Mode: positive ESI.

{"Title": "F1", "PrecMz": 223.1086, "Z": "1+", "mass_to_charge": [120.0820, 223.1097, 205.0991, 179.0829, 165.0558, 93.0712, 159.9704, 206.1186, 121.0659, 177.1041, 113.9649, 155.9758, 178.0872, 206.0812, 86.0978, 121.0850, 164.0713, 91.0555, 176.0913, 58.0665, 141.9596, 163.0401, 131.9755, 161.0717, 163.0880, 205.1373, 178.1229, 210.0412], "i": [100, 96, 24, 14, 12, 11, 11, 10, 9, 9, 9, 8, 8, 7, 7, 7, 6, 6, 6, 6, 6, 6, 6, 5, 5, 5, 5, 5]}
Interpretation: The ion is C11H15N2O3+. Likely class: Carboxylic acids and derivatives. Estimated probability 0.99. RT = 2.5 min.
Fragment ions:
  58.0665 = C3H8N+
  86.0978 = C5H12N+
  91.0555 = C7H7+
  93.0712 = C7H9+
  120.0820 = C8H10N+
  121.0659 = C8H9O+
  161.0717 = C9H9N2O+ loss of C2H6O2
  163.0401 = C9H7O3+ loss of C2H8N2
  163.0880 = C9H11N2O+ loss of C2H4O2
  164.0713 = C9H10NO2+ loss of C2H5NO
  165.0558 = C9H9O3+ loss of C2H6N2
  177.1041 = C10H13N2O+ loss of CH2O2
  178.0872 = C10H12NO2+ loss of CH3NO
  179.0829 = C9H11N2O2+ loss of C2H4O
  205.0991 = C11H13N2O2+ loss of H2O
  223.1097 = C11H15N2O3+ precursor

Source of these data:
Listed for the study as a whole: Synechococcus, environmental samples
Mass spectrometer: Q Exactive
Method: Pos mode, MS2
Material: marine DOM
Study: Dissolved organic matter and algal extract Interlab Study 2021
Tags: Marine water, Phytoplankton
